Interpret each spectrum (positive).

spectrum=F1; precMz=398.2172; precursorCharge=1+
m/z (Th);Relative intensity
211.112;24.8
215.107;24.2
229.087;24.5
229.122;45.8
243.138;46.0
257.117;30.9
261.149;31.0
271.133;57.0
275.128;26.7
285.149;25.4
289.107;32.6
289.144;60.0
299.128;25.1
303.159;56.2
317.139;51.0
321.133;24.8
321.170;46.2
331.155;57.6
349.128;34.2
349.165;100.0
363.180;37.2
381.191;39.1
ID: Ion C20H32NO7+, likely [M+NH4]+ of C20H28O7; structure open. Estimated probability 0.95. Retention 8.9 min.
Fragment ions: 211.112: C15H15O+; 215.107: C14H15O2+; 261.149: C16H21O3+; 271.133: C17H19O3+; 285.149: C18H21O3+; 289.144: C17H21O4+; 299.128: C18H19O4+ (C2H13NO3 lost); 303.159: C18H23O4+ (C2H9NO3 lost); 317.139: C18H21O5+ (C2H11NO2 lost); 321.133: C17H21O6+ (C3H11NO lost); 321.170: C18H25O5+ (C2H7NO2 lost); 331.155: C19H23O5+ (CH9NO2 lost); 349.165: C19H25O6+ (CH7NO lost); 363.180: C20H27O6+ (H2O + NH3 lost); 381.191: C20H29O7+ (NH3 lost)

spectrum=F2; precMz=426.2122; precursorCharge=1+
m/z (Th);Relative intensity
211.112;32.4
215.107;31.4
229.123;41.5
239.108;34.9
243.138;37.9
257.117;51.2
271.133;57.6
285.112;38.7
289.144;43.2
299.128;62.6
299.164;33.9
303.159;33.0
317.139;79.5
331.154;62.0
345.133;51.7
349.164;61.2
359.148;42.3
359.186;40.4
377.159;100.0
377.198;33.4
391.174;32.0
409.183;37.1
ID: Ion C21H32NO8+, likely [M+NH4]+ of C21H28O8; structure open. Estimated probability 0.99. Retention 8.9 min.
Fragment ions: 211.112: C15H15O+; 215.107: C14H15O2+; 229.123: C15H17O2+; 243.138: C16H19O2+; 289.144: C17H21O4+; 299.128: C18H19O4+; 299.164: C19H23O3+; 303.159: C18H23O4+; 317.139: C18H21O5+; 331.154: C19H23O5+ (C2H9NO3 lost); 345.133: C19H21O6+ (C2H11NO2 lost); 349.164: C19H25O6+ (C2H7NO2 lost); 359.148: C20H23O6+ (CH9NO2 lost); 377.159: C20H25O7+ (CH7NO lost); 391.174: C21H27O7+ (H2O + NH3 lost)

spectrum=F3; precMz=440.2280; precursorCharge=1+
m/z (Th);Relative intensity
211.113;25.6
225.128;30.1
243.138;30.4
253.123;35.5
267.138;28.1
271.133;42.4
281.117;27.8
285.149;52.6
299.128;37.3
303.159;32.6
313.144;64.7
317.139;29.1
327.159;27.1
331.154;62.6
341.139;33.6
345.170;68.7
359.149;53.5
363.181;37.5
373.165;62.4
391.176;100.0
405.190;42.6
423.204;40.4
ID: Ion C22H34NO8+, likely [M+NH4]+ of C22H30O8; structure open. Estimated probability 0.99. Retention 8.9 min.
Fragment ions: 211.113: C15H15O+; 225.128: C16H17O+; 243.138: C16H19O2+; 303.159: C18H23O4+; 313.144: C19H21O4+; 327.159: C20H23O4+; 331.154: C19H23O5+; 341.139: C20H21O5+ (C2H13NO3 lost); 345.170: C20H25O5+ (C2H9NO3 lost); 359.149: C20H23O6+ (C2H11NO2 lost); 363.181: C20H27O6+ (C2H7NO2 lost); 373.165: C21H25O6+ (CH9NO2 lost); 391.176: C21H27O7+ (CH7NO lost)

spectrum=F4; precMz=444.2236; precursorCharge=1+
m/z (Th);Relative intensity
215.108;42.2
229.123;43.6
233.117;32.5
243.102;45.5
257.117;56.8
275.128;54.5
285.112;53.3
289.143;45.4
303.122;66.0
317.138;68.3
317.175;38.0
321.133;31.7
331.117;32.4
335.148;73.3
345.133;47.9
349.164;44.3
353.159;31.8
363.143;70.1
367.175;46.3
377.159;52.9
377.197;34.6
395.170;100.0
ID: Ion C21H34NO9+, likely [M+NH4]+ of C21H30O9; structure open. Estimated probability 0.94. Retention 9.0 min.
Fragment ions: 215.108: C14H15O2+; 229.123: C15H17O2+; 233.117: C14H17O3+; 243.102: C15H15O3+; 317.138: C18H21O5+; 317.175: C19H25O4+; 335.148: C18H23O6+; 345.133: C19H21O6+ (C2H13NO3 lost); 349.164: C19H25O6+ (C2H9NO3 lost); 353.159: C18H25O7+ (C3H9NO2 lost); 363.143: C19H23O7+ (C2H11NO2 lost); 367.175: C19H27O7+ (C2H7NO2 lost); 377.159: C20H25O7+ (CH9NO2 lost); 395.170: C20H27O8+ (CH7NO lost)

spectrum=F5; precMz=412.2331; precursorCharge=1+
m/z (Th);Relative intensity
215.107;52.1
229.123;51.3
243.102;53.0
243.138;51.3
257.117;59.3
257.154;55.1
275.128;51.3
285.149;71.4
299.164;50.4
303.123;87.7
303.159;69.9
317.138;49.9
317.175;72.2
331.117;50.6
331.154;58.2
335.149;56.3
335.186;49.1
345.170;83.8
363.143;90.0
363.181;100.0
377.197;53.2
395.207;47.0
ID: Ion C21H34NO7+, likely [M+NH4]+ of C21H30O7; structure open. Estimated probability 0.93. Retention 9.0 min.
Fragment ions: 215.107: C14H15O2+; 285.149: C18H21O3+; 299.164: C19H23O3+; 303.159: C18H23O4+; 317.138: C18H21O5+ (C3H13NO2 lost); 317.175: C19H25O4+ (C2H9NO3 lost); 331.154: C19H23O5+ (C2H11NO2 lost); 335.149: C18H23O6+ (C3H11NO lost); 335.186: C19H27O5+ (C2H7NO2 lost); 345.170: C20H25O5+ (CH9NO2 lost); 363.181: C20H27O6+ (CH7NO lost); 377.197: C21H29O6+ (H2O + NH3 lost); 395.207: C21H31O7+ (NH3 lost)

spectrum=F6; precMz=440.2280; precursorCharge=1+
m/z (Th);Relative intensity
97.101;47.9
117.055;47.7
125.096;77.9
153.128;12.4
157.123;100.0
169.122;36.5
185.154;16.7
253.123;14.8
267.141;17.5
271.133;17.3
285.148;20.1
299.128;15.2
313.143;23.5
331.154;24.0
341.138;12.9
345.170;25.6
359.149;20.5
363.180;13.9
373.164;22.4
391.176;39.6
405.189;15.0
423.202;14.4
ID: Ion C22H34NO8+, likely [M+NH4]+ of C22H30O8; structure open. Estimated probability 0.99. Retention 9.1 min.
Fragment ions: 97.101: C7H13+; 117.055: C5H9O3+; 125.096: C8H13O+; 153.128: C10H17O+; 157.123: C9H17O2+; 169.122: C10H17O2+; 185.154: C11H21O2+; 313.143: C19H21O4+; 331.154: C19H23O5+; 341.138: C20H21O5+ (C2H13NO3 lost); 345.170: C20H25O5+ (C2H9NO3 lost); 359.149: C20H23O6+ (C2H11NO2 lost); 363.180: C20H27O6+ (C2H7NO2 lost); 373.164: C21H25O6+ (CH9NO2 lost); 391.176: C21H27O7+ (CH7NO lost); 423.202: C22H31O8+ (NH3 lost)

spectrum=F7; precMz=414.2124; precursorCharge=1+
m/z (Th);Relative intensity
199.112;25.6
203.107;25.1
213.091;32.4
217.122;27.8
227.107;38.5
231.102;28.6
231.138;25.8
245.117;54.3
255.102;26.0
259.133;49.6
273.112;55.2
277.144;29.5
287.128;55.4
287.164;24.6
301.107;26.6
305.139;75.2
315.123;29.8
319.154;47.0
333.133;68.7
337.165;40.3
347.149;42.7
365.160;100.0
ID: Ion C20H32NO8+, likely [M+NH4]+ of C20H28O8; structure open. Estimated probability 0.97. Retention 9.1 min.
Fragment ions: 199.112: C14H15O+; 203.107: C13H15O2+; 213.091: C14H13O2+; 217.122: C14H17O2+; 227.107: C15H15O2+; 231.138: C15H19O2+; 277.144: C16H21O4+; 287.128: C17H19O4+; 287.164: C18H23O3+; 301.107: C17H17O5+; 305.139: C17H21O5+; 315.123: C18H19O5+ (C2H13NO3 lost); 319.154: C18H23O5+ (C2H9NO3 lost); 333.133: C18H21O6+ (C2H11NO2 lost); 337.165: C18H25O6+ (C2H7NO2 lost); 347.149: C19H23O6+ (CH9NO2 lost); 365.160: C19H25O7+ (CH7NO lost)

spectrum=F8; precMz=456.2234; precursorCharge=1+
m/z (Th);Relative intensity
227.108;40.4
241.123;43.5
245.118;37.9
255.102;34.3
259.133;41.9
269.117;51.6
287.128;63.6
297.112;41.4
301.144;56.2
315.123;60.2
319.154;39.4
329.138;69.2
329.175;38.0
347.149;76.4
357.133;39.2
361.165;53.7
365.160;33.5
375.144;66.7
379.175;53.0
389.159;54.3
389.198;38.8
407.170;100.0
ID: Ion C22H34NO9+, likely [M+NH4]+ of C22H30O9; structure open. Estimated probability 0.99. Retention 8.8 min.
Fragment ions: 227.108: C15H15O2+; 241.123: C16H17O2+; 245.118: C15H17O3+; 259.133: C16H19O3+; 319.154: C18H23O5+; 329.138: C19H21O5+; 329.175: C20H25O4+; 347.149: C19H23O6+; 357.133: C20H21O6+ (C2H13NO3 lost); 361.165: C20H25O6+ (C2H9NO3 lost); 365.160: C19H25O7+ (C3H9NO2 lost); 375.144: C20H23O7+ (C2H11NO2 lost); 379.175: C20H27O7+ (C2H7NO2 lost); 407.170: C21H27O8+ (CH7NO lost)

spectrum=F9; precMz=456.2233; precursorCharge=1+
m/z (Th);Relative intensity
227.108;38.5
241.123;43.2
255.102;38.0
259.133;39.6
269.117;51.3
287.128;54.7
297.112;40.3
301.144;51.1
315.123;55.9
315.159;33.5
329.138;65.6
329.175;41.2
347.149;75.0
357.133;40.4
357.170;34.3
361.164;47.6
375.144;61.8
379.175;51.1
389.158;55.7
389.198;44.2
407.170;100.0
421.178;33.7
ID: Ion C22H34NO9+, likely [M+NH4]+ of C22H30O9; structure open. Estimated probability 0.98. Retention 8.9 min.
Fragment ions: 227.108: C15H15O2+; 241.123: C16H17O2+; 259.133: C16H19O3+; 315.159: C19H23O4+; 329.138: C19H21O5+; 329.175: C20H25O4+; 347.149: C19H23O6+; 357.133: C20H21O6+ (C2H13NO3 lost); 357.170: C21H25O5+ (CH9NO4 lost); 361.164: C20H25O6+ (C2H9NO3 lost); 375.144: C20H23O7+ (C2H11NO2 lost); 379.175: C20H27O7+ (C2H7NO2 lost); 407.170: C21H27O8+ (CH7NO lost)

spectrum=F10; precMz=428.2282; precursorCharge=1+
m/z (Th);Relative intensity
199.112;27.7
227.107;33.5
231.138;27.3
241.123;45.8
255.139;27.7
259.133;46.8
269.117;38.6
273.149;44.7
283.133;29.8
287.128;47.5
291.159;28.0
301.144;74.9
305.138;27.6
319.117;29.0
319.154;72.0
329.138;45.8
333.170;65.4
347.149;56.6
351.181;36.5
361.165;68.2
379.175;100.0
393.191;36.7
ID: Ion C21H34NO8+, likely [M+NH4]+ of C21H30O8; structure open. Estimated probability 1.00. Retention 8.8 min.
Fragment ions: 199.112: C14H15O+; 227.107: C15H15O2+; 231.138: C15H19O2+; 283.133: C18H19O3+; 291.159: C17H23O4+; 301.144: C18H21O4+; 319.154: C18H23O5+; 329.138: C19H21O5+ (C2H13NO3 lost); 333.170: C19H25O5+ (C2H9NO3 lost); 347.149: C19H23O6+ (C2H11NO2 lost); 351.181: C19H27O6+ (C2H7NO2 lost); 361.165: C20H25O6+ (CH9NO2 lost); 379.175: C20H27O7+ (CH7NO lost); 393.191: C21H29O7+ (H2O + NH3 lost)

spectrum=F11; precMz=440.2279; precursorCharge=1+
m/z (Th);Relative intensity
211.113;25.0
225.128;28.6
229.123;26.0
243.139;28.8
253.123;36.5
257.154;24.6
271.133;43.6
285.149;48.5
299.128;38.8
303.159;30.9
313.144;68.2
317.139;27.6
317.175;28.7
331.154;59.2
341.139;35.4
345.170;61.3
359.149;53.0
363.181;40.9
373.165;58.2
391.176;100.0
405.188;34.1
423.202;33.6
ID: Ion C22H34NO8+, likely [M+NH4]+ of C22H30O8; structure open. Estimated probability 0.99. Retention 9.0 min.
Fragment ions: 211.113: C15H15O+; 225.128: C16H17O+; 229.123: C15H17O2+; 243.139: C16H19O2+; 257.154: C17H21O2+; 303.159: C18H23O4+; 313.144: C19H21O4+; 317.175: C19H25O4+; 331.154: C19H23O5+; 341.139: C20H21O5+ (C2H13NO3 lost); 345.170: C20H25O5+ (C2H9NO3 lost); 359.149: C20H23O6+ (C2H11NO2 lost); 363.181: C20H27O6+ (C2H7NO2 lost); 373.165: C21H25O6+ (CH9NO2 lost); 391.176: C21H27O7+ (CH7NO lost); 423.202: C22H31O8+ (NH3 lost)

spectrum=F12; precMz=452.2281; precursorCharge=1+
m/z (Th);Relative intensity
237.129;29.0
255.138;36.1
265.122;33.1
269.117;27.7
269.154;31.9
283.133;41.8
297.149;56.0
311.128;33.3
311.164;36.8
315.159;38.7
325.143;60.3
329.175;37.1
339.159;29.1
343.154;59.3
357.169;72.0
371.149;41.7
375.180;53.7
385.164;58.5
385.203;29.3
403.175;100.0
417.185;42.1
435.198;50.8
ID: Ion C23H34NO8+, likely [M+NH4]+ of C23H30O8; structure open. Likely class: Prenol lipids. Estimated probability 0.99. Retention 9.0 min.
Fragment ions: 255.138: C17H19O2+; 269.154: C18H21O2+; 311.164: C20H23O3+; 315.159: C19H23O4+; 325.143: C20H21O4+; 329.175: C20H25O4+; 339.159: C21H23O4+; 343.154: C20H23O5+; 357.169: C21H25O5+ (C2H9NO3 lost); 371.149: C21H23O6+ (C2H11NO2 lost); 375.180: C21H27O6+ (C2H7NO2 lost); 385.164: C22H25O6+ (CH9NO2 lost); 403.175: C22H27O7+ (CH7NO lost)

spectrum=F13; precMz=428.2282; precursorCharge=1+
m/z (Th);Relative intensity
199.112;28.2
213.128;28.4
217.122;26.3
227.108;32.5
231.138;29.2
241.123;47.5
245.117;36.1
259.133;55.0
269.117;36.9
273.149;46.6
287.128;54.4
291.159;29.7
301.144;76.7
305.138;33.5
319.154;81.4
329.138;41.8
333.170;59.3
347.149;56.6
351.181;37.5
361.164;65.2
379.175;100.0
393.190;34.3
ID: Ion C21H34NO8+, likely [M+NH4]+ of C21H30O8; structure open. Estimated probability 0.94. Retention 9.1 min.
Fragment ions: 199.112: C14H15O+; 213.128: C15H17O+; 217.122: C14H17O2+; 227.108: C15H15O2+; 231.138: C15H19O2+; 291.159: C17H23O4+; 301.144: C18H21O4+; 319.154: C18H23O5+; 329.138: C19H21O5+ (C2H13NO3 lost); 333.170: C19H25O5+ (C2H9NO3 lost); 347.149: C19H23O6+ (C2H11NO2 lost); 351.181: C19H27O6+ (C2H7NO2 lost); 361.164: C20H25O6+ (CH9NO2 lost); 379.175: C20H27O7+ (CH7NO lost); 393.190: C21H29O7+ (H2O + NH3 lost)

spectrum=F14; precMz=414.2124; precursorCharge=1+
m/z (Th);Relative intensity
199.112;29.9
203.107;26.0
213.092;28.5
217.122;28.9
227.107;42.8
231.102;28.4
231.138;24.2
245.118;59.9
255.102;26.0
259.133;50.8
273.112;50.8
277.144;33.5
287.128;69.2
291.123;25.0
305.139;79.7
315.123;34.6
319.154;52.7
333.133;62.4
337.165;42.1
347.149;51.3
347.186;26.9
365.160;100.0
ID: Ion C20H32NO8+, likely [M+NH4]+ of C20H28O8; structure open. Estimated probability 0.98. Retention 8.9 min.
Fragment ions: 199.112: C14H15O+; 203.107: C13H15O2+; 213.092: C14H13O2+; 217.122: C14H17O2+; 227.107: C15H15O2+; 231.138: C15H19O2+; 277.144: C16H21O4+; 287.128: C17H19O4+; 305.139: C17H21O5+; 315.123: C18H19O5+ (C2H13NO3 lost); 319.154: C18H23O5+ (C2H9NO3 lost); 333.133: C18H21O6+ (C2H11NO2 lost); 337.165: C18H25O6+ (C2H7NO2 lost); 347.149: C19H23O6+ (CH9NO2 lost); 365.160: C19H25O7+ (CH7NO lost)

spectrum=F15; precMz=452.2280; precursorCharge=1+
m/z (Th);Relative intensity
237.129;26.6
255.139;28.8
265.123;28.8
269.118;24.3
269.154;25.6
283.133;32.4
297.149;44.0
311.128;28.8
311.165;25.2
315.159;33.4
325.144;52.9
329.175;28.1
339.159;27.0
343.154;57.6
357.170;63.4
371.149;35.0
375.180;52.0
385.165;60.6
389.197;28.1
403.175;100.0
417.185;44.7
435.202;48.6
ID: Ion C23H34NO8+, likely [M+NH4]+ of C23H30O8; structure open. Likely class: Prenol lipids. Estimated probability 0.96. Retention 8.9 min.
Fragment ions: 237.129: C17H17O+; 255.139: C17H19O2+; 269.154: C18H21O2+; 311.165: C20H23O3+; 315.159: C19H23O4+; 325.144: C20H21O4+; 329.175: C20H25O4+; 339.159: C21H23O4+; 343.154: C20H23O5+; 357.170: C21H25O5+ (C2H9NO3 lost); 371.149: C21H23O6+ (C2H11NO2 lost); 375.180: C21H27O6+ (C2H7NO2 lost); 385.165: C22H25O6+ (CH9NO2 lost); 389.197: C22H29O6+ (CH5NO2 lost); 403.175: C22H27O7+ (CH7NO lost); 435.202: C23H31O8+ (NH3 lost)

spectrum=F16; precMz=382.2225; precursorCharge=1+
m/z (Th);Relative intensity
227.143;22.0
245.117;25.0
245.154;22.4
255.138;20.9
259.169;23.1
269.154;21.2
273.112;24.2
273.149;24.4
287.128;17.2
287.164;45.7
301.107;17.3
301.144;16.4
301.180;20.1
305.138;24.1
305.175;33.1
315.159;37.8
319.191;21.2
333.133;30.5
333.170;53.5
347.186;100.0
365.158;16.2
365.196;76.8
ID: Ion C20H32NO6+, likely [M+NH4]+ of C20H28O6; structure open. Estimated probability 0.95. Retention 8.8 min.
Fragment ions: 245.154: C16H21O2+; 255.138: C17H19O2+; 259.169: C17H23O2+; 269.154: C18H21O2+; 273.149: C17H21O3+; 287.128: C17H19O4+ (C3H13NO2 lost); 287.164: C18H23O3+ (C2H9NO3 lost); 301.144: C18H21O4+ (C2H11NO2 lost); 301.180: C19H25O3+ (CH7NO3 lost); 305.138: C17H21O5+ (C3H11NO lost); 305.175: C18H25O4+ (C2H7NO2 lost); 315.159: C19H23O4+ (CH9NO2 lost); 319.191: C19H27O4+ (CH5NO2 lost); 333.170: C19H25O5+ (CH7NO lost); 347.186: C20H27O5+ (H2O + NH3 lost); 365.196: C20H29O6+ (NH3 lost)

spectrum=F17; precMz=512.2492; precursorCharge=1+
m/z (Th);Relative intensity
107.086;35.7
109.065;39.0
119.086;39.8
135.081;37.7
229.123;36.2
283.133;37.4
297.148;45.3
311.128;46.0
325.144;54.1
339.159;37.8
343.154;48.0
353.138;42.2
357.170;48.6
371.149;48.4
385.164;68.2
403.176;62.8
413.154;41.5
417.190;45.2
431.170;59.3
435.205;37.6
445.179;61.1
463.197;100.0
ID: Ion C25H38NO10+, likely [M+NH4]+ of C25H34O10; structure open. Estimated probability 0.97. Retention 9.1 min.
Fragment ions: 107.086: C8H11+; 109.065: C7H9O+; 119.086: C9H11+; 135.081: C9H11O+; 229.123: C15H17O2+; 385.164: C22H25O6+; 403.176: C22H27O7+; 431.170: C23H27O8+ (C2H11NO2 lost); 463.197: C24H31O9+ (CH7NO lost)

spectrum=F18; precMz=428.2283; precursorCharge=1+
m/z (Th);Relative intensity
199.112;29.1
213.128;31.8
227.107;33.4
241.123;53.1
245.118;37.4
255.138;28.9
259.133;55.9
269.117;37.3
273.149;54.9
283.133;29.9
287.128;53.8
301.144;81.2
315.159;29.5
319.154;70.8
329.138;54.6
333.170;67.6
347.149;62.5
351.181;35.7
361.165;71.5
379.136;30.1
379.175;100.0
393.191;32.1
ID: Ion C21H34NO8+, likely [M+NH4]+ of C21H30O8; structure open. Estimated probability 0.99. Retention 8.9 min.
Fragment ions: 199.112: C14H15O+; 213.128: C15H17O+; 227.107: C15H15O2+; 283.133: C18H19O3+; 301.144: C18H21O4+; 315.159: C19H23O4+; 319.154: C18H23O5+; 329.138: C19H21O5+ (C2H13NO3 lost); 333.170: C19H25O5+ (C2H9NO3 lost); 347.149: C19H23O6+ (C2H11NO2 lost); 351.181: C19H27O6+ (C2H7NO2 lost); 361.165: C20H25O6+ (CH9NO2 lost); 379.175: C20H27O7+ (CH7NO lost); 393.191: C21H29O7+ (H2O + NH3 lost)

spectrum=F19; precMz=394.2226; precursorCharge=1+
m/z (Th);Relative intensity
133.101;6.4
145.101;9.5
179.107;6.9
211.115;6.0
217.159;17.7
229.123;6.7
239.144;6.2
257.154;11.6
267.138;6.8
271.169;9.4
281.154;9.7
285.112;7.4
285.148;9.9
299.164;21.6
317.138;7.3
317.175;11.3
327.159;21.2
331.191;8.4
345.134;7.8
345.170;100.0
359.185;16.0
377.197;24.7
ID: Ion C21H32NO6+, likely [M+NH4]+ of C21H28O6; structure open. Estimated probability 0.97. Retention 9.1 min.
Fragment ions: 133.101: C10H13+; 145.101: C11H13+; 179.107: C11H15O2+; 217.159: C15H21O+; 229.123: C15H17O2+; 257.154: C17H21O2+; 267.138: C18H19O2+; 271.169: C18H23O2+; 281.154: C19H21O2+; 285.148: C18H21O3+; 299.164: C19H23O3+ (C2H9NO3 lost); 317.138: C18H21O5+ (C3H11NO lost); 317.175: C19H25O4+ (C2H7NO2 lost); 327.159: C20H23O4+ (CH9NO2 lost); 331.191: C20H27O4+ (CH5NO2 lost); 345.170: C20H25O5+ (CH7NO lost); 359.185: C21H27O5+ (H2O + NH3 lost); 377.197: C21H29O6+ (NH3 lost)

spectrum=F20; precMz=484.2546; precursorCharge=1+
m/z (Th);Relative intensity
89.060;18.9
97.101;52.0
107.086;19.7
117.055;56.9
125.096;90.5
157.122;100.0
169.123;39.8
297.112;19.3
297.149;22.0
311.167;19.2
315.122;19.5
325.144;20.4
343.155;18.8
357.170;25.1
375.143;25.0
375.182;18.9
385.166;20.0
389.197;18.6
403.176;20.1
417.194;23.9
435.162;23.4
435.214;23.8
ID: Ion C24H38NO9+, likely [M+NH4]+ of C24H34O9; structure open. Estimated probability 0.97. Retention 9.0 min.
Fragment ions: 89.060: C4H9O2+; 97.101: C7H13+; 107.086: C8H11+; 117.055: C5H9O3+; 125.096: C8H13O+; 157.122: C9H17O2+; 169.123: C10H17O2+; 357.170: C21H25O5+; 375.182: C21H27O6+; 389.197: C22H29O6+ (C2H9NO3 lost); 403.176: C22H27O7+ (C2H11NO2 lost)

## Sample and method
Source given for the study: Ocean Environmental Samples
Instrument: Q Exactive
Method: Q Exactive
Title: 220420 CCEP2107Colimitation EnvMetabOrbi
Tags: Ocean
